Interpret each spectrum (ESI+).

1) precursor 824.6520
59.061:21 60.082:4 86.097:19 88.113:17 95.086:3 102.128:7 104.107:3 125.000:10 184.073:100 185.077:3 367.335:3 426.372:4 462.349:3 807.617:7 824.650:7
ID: [M+H]+ of PC O-40:4, C48H90NO7P (rule-based lipid annotation). Only the total of carbons and double bonds is known. Eluted at 10.9 min.
Fragment ions: 824.650 C48H91NO7P+ precursor | 125.000 C2H6O4P+ | 102.128 C6H16N+ | 88.113 C5H14N+ | 86.097 C5H12N+ | 60.082 C3H10N+

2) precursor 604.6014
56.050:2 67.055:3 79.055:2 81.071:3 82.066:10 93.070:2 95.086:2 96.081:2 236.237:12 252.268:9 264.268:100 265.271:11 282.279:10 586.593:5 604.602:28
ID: Ion formula C40H78NO2+; adduct and structure open. Likely class: Sphingolipids. Estimated probability 1.00. Eluted at 11.5 min.
Fragment ions: 604.602 C40H78NO2+ precursor | 586.593 C40H76NO+ (H2O lost) | 282.279 C18H36NO+ | 264.268 C18H34N+ | 252.268 C17H34N+ | 236.237 C16H30N+ | 82.066 C5H8N+

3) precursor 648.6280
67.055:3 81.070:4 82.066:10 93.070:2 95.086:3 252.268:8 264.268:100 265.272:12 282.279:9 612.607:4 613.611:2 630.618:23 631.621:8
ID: Cer 18:1;O2/24:1, C42H81NO3, [M+H]+; ceramide by its class-specific fragments. Double-bond positions are not determined. Eluted at 11.5 min.
Fragment ions: 630.618 C42H80NO2+ (H2O lost) | 282.279 C18H36NO+ | 264.268 C18H34N+ | 252.268 C17H34N+ | 82.066 C5H8N+

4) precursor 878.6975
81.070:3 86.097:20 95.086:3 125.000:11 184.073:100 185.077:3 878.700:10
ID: Level 3: PC O-44:5 | C52H96NO7P | [M+H]+. Eluted at 11.2 min.
Fragment ions: 878.700 C52H97NO7P+ precursor | 125.000 C2H6O4P+ | 86.097 C5H12N+

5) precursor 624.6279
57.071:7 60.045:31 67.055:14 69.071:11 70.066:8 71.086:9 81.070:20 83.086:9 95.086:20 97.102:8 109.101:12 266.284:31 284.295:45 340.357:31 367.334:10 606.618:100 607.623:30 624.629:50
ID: [M+H]+ of C40H81NO3. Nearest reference: Cer 40:0;O2; the fit is partial. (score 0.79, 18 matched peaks). Eluted at 11.6 min.
Fragment ions: 624.629 C40H82NO3+ precursor | 606.618 C40H80NO2+ (H2O lost) | 340.357 C22H46NO+ | 284.295 C18H38NO+ | 266.284 C18H36N+ | 109.101 C8H13+ | 97.102 C7H13+ | 95.086 C7H11+

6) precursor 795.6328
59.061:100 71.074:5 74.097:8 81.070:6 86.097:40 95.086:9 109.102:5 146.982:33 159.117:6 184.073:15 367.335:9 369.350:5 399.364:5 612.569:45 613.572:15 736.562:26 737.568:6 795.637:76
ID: Lipid SM 39:1;O2 (C44H89N2O6P, [M+Na]+); chains and positions are not fixed. Estimated probability 0.90. Eluted at 10.7 min.
Fragment ions: 795.637 C44H89N2NaO6P+ precursor | 736.562 C41H80NNaO6P+ (C3H9N lost) | 399.364 C28H47O+ | 159.117 C12H15+ | 146.982 C2H5NaO4P+ | 109.102 C8H13+ | 95.086 C7H11+ | 86.097 C5H12N+ | 81.070 C6H9+ | 74.097 C4H12N+ | 59.061 C2H7N2+

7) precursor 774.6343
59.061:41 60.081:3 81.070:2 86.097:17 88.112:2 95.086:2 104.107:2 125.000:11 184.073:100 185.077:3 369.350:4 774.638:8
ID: [M+H]+ of PC O-36:1, C44H88NO7P (rule-based lipid annotation). Eluted at 10.8 min.
Fragment ions: 774.638 C44H89NO7P+ precursor | 125.000 C2H6O4P+ | 86.097 C5H12N+

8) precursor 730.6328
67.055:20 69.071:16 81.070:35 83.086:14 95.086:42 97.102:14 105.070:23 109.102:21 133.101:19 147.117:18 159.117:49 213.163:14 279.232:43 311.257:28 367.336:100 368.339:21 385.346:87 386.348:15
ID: Ion C46H84NO5+, likely [M+NH4]+ of C46H80O5; structure open. Likely class: Steroids and steroid derivatives. Estimated probability 0.91. Eluted at 11.0 min.
Fragment ions: 385.346 C27H45O+ | 367.336 C27H43+ | 311.257 C19H35O3+ | 279.232 C18H31O2+ | 213.163 C16H21+ | 159.117 C12H15+ | 147.117 C11H15+ | 133.101 C10H13+ | 109.102 C8H13+ | 105.070 C8H9+ | 97.102 C7H13+ | 95.086 C7H11+ | 83.086 C6H11+ | 81.070 C6H9+ | 69.071 C5H9+ | 67.055 C5H7+

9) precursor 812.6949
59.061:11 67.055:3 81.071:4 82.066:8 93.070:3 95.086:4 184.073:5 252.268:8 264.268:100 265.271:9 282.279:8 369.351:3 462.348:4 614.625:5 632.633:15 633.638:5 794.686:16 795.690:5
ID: [M+H]+ of HexCer 18:1;O2/24:0, C48H93NO8 (rule-based lipid annotation). Double-bond positions are not determined. Eluted at 11.5 min.
Fragment ions: 794.686 C48H92NO7+ (H2O lost) | 632.633 C42H82NO2+ | 614.625 C42H80NO+ | 282.279 C18H36NO+ | 264.268 C18H34N+ | 252.268 C17H34N+ | 82.066 C5H8N+ | 81.071 C6H9+

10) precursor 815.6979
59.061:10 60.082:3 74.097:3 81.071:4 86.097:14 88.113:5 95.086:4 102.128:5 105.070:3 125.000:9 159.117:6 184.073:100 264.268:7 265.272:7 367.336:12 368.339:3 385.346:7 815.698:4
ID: [M+H]+ of SM 42:1;O2, C47H95N2O6P (rule-based lipid annotation). Eluted at 11.5 min.
Fragment ions: 815.698 C47H96N2O6P+ precursor | 367.336 C27H43+ | 264.268 C18H34N+ | 159.117 C12H15+ | 125.000 C2H6O4P+ | 102.128 C6H16N+ | 88.113 C5H14N+ | 86.097 C5H12N+ | 59.061 C2H7N2+

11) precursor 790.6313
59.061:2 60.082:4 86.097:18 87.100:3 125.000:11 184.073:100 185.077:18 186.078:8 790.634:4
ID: phosphatidylcholine; PC 36:0; C44H88NO8P; [M+H]+. Eluted at 10.9 min.
Fragment ions: 790.634 C44H89NO8P+ precursor | 125.000 C2H6O4P+ | 86.097 C5H12N+

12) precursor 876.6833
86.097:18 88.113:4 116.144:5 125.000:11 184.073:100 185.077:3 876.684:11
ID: Level 3: PC O-44:6 | C52H94NO7P | [M+H]+. Eluted at 10.9 min.
Fragment ions: 876.684 C52H95NO7P+ precursor | 125.000 C2H6O4P+ | 116.144 C7H18N+ | 86.097 C5H12N+

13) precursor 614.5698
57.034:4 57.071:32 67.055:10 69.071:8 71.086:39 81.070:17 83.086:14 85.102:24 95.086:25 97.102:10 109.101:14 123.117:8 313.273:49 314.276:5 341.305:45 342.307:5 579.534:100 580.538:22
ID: DG 16:0_18:0, C37H72O5, [M+NH4]+; diacylglycerol by its class-specific fragments. Branching and the place of the chain on the backbone are not determined. Eluted at 11.4 min.
Fragment ions: 579.534 C37H71O4+ (H2O + NH3 lost) | 341.305 C21H41O3+ | 313.273 C19H37O3+ | 123.117 C9H15+ | 109.101 C8H13+ | 97.102 C7H13+ | 95.086 C7H11+ | 85.102 C6H13+ | 83.086 C6H11+ | 81.070 C6H9+ | 71.086 C5H11+ | 69.071 C5H9+ | 67.055 C5H7+ | 57.071 C4H9+ | 57.034 C3H5O+

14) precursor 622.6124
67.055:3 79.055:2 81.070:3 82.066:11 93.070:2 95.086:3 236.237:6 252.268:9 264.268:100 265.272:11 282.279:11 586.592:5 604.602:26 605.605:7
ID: Fragments are those of a ceramide. Mass fits Cer 18:1;O2/22:0, C40H79NO3, as [M+H]+. Eluted at 11.5 min.
Fragment ions: 604.602 C40H78NO2+ (H2O lost) | 586.592 C40H76NO+ (2 H2O lost) | 282.279 C18H36NO+ | 264.268 C18H34N+ | 252.268 C17H34N+ | 236.237 C16H30N+ | 82.066 C5H8N+

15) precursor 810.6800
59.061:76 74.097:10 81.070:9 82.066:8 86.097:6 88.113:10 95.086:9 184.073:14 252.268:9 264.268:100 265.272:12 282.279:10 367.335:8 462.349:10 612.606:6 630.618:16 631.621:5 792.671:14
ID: [M+H]+ of HexCer 18:1;O2/24:1, C48H91NO8 (rule-based lipid annotation). Double-bond positions are not determined. Eluted at 11.1 min.
Fragment ions: 792.671 C48H90NO7+ (H2O lost) | 630.618 C42H80NO2+ | 367.335 C27H43+ | 282.279 C18H36NO+ | 264.268 C18H34N+ | 252.268 C17H34N+ | 95.086 C7H11+ | 88.113 C5H14N+ | 82.066 C5H8N+ | 81.070 C6H9+ | 74.097 C4H12N+

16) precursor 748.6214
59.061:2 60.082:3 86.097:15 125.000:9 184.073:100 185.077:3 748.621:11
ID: ether phosphatidylcholine; PC O-34:0; C42H86NO7P; [M+H]+. Only the total of carbons and double bonds is known. Eluted at 10.8 min.
Fragment ions: 748.621 C42H87NO7P+ precursor | 125.000 C2H6O4P+ | 86.097 C5H12N+

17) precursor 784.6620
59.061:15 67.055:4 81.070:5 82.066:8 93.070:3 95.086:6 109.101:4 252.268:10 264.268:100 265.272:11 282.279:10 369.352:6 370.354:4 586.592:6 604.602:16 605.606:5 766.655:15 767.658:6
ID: [M+H]+ of HexCer 18:1;O2/22:0, C46H89NO8 (rule-based lipid annotation). Eluted at 11.1 min.
Fragment ions: 766.655 C46H88NO7+ (H2O lost) | 604.602 C40H78NO2+ | 586.592 C40H76NO+ | 369.352 C27H45+ | 282.279 C18H36NO+ | 264.268 C18H34N+ | 252.268 C17H34N+ | 95.086 C7H11+ | 82.066 C5H8N+ | 81.070 C6H9+

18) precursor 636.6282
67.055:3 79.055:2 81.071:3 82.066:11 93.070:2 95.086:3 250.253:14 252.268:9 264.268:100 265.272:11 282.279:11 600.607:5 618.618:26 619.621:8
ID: ceramide; Cer 18:1;O2/23:0; C41H81NO3; [M+H]+. Double-bond positions are not determined. Eluted at 11.7 min.
Fragment ions: 618.618 C41H80NO2+ (H2O lost) | 600.607 C41H78NO+ (2 H2O lost) | 282.279 C18H36NO+ | 264.268 C18H34N+ | 252.268 C17H34N+ | 250.253 C17H32N+ | 82.066 C5H8N+

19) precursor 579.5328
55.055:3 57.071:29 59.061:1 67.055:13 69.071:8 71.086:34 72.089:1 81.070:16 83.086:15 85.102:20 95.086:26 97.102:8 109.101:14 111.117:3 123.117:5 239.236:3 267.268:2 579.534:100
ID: Ion formula C37H71O4+; adduct and structure open. Likely class: Glycerolipids. Estimated probability 1.00. Eluted at 11.4 min.
Fragment ions: 579.534 C37H71O4+ precursor | 267.268 C18H35O+ | 239.236 C16H31O+ | 123.117 C9H15+ | 111.117 C8H15+ | 109.101 C8H13+ | 97.102 C7H13+ | 95.086 C7H11+ | 85.102 C6H13+ | 83.086 C6H11+ | 81.070 C6H9+ | 71.086 C5H11+ | 69.071 C5H9+ | 67.055 C5H7+ | 57.071 C4H9+ | 55.055 C4H7+

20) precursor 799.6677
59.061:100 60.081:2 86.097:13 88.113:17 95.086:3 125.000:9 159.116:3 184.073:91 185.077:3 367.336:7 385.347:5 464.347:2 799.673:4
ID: Level 3: SM 41:2;O2 | C46H91N2O6P | [M+H]+. Eluted at 10.9 min.
Fragment ions: 799.673 C46H92N2O6P+ precursor | 385.347 C27H45O+ | 367.336 C27H43+ | 125.000 C2H6O4P+ | 88.113 C5H14N+ | 86.097 C5H12N+ | 59.061 C2H7N2+

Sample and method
Sample origin: Homo sapiens
Material: plasma
Extract: chloroform/methanol (2:1)
Study: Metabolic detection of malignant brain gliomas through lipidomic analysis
Keywords: Malignant brain gliomas, Lipidomics
